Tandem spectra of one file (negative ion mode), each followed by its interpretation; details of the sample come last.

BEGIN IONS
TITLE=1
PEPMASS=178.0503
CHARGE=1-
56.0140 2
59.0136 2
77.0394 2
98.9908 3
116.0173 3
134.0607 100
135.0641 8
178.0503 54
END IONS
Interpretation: The ion is C9H8NO3-. tR 3.2 min. Collision energy 35.
Assigned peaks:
  178.0503 = precursor
  134.0607 = C8H8NO-

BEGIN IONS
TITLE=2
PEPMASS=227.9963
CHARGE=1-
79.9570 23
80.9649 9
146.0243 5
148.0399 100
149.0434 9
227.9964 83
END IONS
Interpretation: Ion C8H6NO5S-, likely [M-H]- of C8H7NO5S; structure open. tR 3.2 min. Collision energy 35.
Structure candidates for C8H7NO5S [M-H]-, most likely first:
  (2-oxo-1,3-dihydroindol-5-yl) hydrogen sulfate, O=C1Cc2cc(OS(=O)(=O)O)ccc2N1, p=0.24
  (5-hydroxy-1H-indol-6-yl) hydrogen sulfate, O=S(=O)(O)Oc1cc2[nH]ccc2cc1O, p=0.06
  5,6-dihydroxyindole-1-sulfonic acid, O=S(=O)(O)n1ccc2cc(O)c(O)cc21, p=0.05
  none of these, p=0.65
Assigned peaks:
  227.9964 = precursor
  148.0399 = C8H6NO2-
  80.9649 = HO3S-

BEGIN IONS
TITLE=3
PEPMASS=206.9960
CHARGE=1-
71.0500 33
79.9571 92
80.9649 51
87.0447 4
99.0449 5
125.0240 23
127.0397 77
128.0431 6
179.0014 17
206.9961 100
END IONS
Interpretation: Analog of Dobesilic acid (O=S(=O)(O)c1cc(O)ccc1O); mass difference +18.0106, +H2O. Ion formula C6H7O6S-. Most simply water added: a hydrated form, or a less dehydrated ion of the same compound, position undetermined. The formula is firmer than the structure. tR 3.2 min. Collision energy 35.
Assigned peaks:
  206.9961 = precursor
  127.0397 = C6H7O3-
  125.0240 = C6H5O3-
  87.0447 = C4H7O2-
  80.9649 = HO3S-

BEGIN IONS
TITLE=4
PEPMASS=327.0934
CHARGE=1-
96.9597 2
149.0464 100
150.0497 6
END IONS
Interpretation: The ion is C12H15N4O7-. tR 3.2 min. Collision energy 35.
Assigned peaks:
  149.0464 = C6H5N4O-

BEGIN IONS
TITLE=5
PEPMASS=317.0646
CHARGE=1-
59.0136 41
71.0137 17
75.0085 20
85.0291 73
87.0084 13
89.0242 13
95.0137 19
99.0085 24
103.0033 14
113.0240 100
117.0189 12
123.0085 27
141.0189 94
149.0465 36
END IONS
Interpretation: Best ion formula, uncertain: C16H13O7-. tR 3.2 min. Collision energy 35.
Assigned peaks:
  141.0189 = C6H5O4-
  117.0189 = C4H5O4-
  113.0240 = C5H5O3-
  103.0033 = C3H3O4-
  99.0085 = C4H3O3-
  95.0137 = C5H3O2-
  89.0242 = C3H5O3-
  87.0084 = C3H3O3-
  85.0291 = C4H5O2-
  75.0085 = C2H3O3-
  71.0137 = C3H3O2-
  59.0136 = C2H3O2-

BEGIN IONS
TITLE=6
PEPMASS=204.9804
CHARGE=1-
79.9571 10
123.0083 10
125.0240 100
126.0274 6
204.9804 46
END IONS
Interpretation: Ion C6H5O6S-, likely [M-H]- of C6H6O6S; structure open. Class: Organic sulfuric acids and derivatives. tR 3.2 min. Collision energy 35.
Structure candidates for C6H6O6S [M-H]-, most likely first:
  Pyrogallol-2-O-sulfate, O=S(=O)(O)Oc1c(O)cccc1O, p=0.06
  4-hydroxycatechol sulfate, O=S(=O)(O)Oc1cc(O)ccc1O, p=0.06
  Pyrogallol-1-O-sulphate, O=S(=O)(O)Oc1cccc(O)c1O, p=0.04
  (3,4-dihydroxyphenyl) hydrogen sulfate, O=S(=O)(O)Oc1ccc(O)c(O)c1 (in silico), p=0.04
  none of these, p=0.80
Assigned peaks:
  204.9804 = precursor
  125.0240 = C6H5O3-

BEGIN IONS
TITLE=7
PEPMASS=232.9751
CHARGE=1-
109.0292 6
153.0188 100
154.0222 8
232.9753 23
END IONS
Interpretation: Ion C7H5O7S-, likely [M-H]- of C7H6O7S; structure open. Class: Organic sulfuric acids and derivatives. tR 3.2 min. Collision energy 35.
Structure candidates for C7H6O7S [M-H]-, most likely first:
  3,5-Dihydroxybenzoic acid sulfate, O=C(O)c1cc(O)cc(OS(=O)(=O)O)c1, p=0.37
  4-Hydroxy-3-(sulfooxy)benzoic acid, O=C(O)c1ccc(O)c(OS(=O)(=O)O)c1, p=0.05
  O=C(O)c1ccc(OS(=O)(=O)O)c(O)c1, p=0.04
  none of these, p=0.54
Assigned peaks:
  232.9753 = precursor
  153.0188 = C7H5O4-
  109.0292 = C6H5O2-

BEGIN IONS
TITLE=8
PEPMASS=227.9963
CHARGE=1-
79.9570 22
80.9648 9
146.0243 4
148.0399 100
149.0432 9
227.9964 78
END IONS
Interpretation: Ion C8H6NO5S-, likely [M-H]- of C8H7NO5S; structure open. tR 3.2 min. Collision energy 35.
Structure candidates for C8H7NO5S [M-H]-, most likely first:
  (2-oxo-1,3-dihydroindol-5-yl) hydrogen sulfate, O=C1Cc2cc(OS(=O)(=O)O)ccc2N1, p=0.24
  (5-hydroxy-1H-indol-6-yl) hydrogen sulfate, O=S(=O)(O)Oc1cc2[nH]ccc2cc1O, p=0.06
  5,6-dihydroxyindole-1-sulfonic acid, O=S(=O)(O)n1ccc2cc(O)c(O)cc21, p=0.05
  none of these, p=0.65
Assigned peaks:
  227.9964 = precursor
  148.0399 = C8H6NO2-
  80.9648 = HO3S-

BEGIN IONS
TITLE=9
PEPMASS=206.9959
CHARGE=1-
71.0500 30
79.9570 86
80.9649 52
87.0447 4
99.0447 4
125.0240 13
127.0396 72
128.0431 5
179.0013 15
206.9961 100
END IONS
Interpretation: Ion C6H7O6S-, likely [M-H]- of C6H8O6S; structure open. tR 3.2 min. Collision energy 35.
Structure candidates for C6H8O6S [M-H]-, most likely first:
  furaneol sulfate, CC1=C(OS(=O)(=O)O)C(=O)C(C)O1, p=0.34
  4.5-Dimethyl-3-hydroxy-2,5-dihydrofuran-2-one sulfate, CC1=C(OS(=O)(=O)O)C(=O)OC1C, p=0.05
  none of these, p=0.61
Assigned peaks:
  206.9961 = precursor
  179.0013 = C5H7O5S-
  127.0396 = C6H7O3-
  125.0240 = C6H5O3-
  99.0447 = C5H7O2-
  87.0447 = C4H7O2-
  80.9649 = HO3S-
  71.0500 = C4H7O-

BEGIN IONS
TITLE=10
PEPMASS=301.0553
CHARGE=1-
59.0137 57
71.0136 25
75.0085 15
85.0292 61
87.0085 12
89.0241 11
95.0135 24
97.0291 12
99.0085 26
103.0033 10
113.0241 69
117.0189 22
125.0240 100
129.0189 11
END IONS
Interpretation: Ion C12H13O9-, likely [M-H]- of C12H14O9; structure open. Class: Organooxygen compounds. tR 3.2 min. Collision energy 35.
Structure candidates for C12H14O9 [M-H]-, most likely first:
  O=C(O)C1OC(Oc2ccc(O)cc2O)C(O)C(O)C1O, p=0.11
  O=C(O)C1OC(Oc2cc(O)cc(O)c2)C(O)C(O)C1O, p=0.08
  Cc1occc(=O)c1OC1OC(C(=O)O)C(O)C(O)C1O (in silico), p=0.03
  none of these, p=0.78
Assigned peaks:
  129.0189 = C5H5O4-
  125.0240 = C6H5O3-
  117.0189 = C4H5O4-
  113.0241 = C5H5O3-
  103.0033 = C3H3O4-
  99.0085 = C4H3O3-
  97.0291 = C5H5O2-
  95.0135 = C5H3O2-
  89.0241 = C3H5O3-
  87.0085 = C3H3O3-
  85.0292 = C4H5O2-
  75.0085 = C2H3O3-
  71.0136 = C3H3O2-
  59.0137 = C2H3O2-

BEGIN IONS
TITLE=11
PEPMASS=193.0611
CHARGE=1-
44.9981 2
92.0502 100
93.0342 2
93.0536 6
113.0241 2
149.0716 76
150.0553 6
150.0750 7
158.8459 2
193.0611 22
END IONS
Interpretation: Ion C9H9N2O3-, likely [M-H]- of C9H10N2O3; structure open. tR 3.2 min. Collision energy 35.
Structure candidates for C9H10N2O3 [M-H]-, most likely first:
  4-Aminohippuric acid, Nc1ccc(C(=O)NCC(=O)O)cc1, p=0.30
  none of these, p=0.70
Assigned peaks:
  193.0611 = precursor
  150.0553 = C8H8NO2-
  149.0716 = C8H9N2O-
  92.0502 = C6H6N-

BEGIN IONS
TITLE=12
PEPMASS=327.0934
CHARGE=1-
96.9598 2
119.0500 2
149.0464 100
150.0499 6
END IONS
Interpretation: The ion is C12H15N4O7-. tR 3.2 min. Collision energy 35.
Assigned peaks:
  149.0464 = C6H5N4O-

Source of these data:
Instrument: Thermo Orbitrap Exploris 480
Run type: pooled QC
This injection: chromatography: Reversed phase; ACQUITY UPLC HSS C18 (100 x 2.1mm,1.8um); sample source: Solvent Mixture; material: Urine
Study: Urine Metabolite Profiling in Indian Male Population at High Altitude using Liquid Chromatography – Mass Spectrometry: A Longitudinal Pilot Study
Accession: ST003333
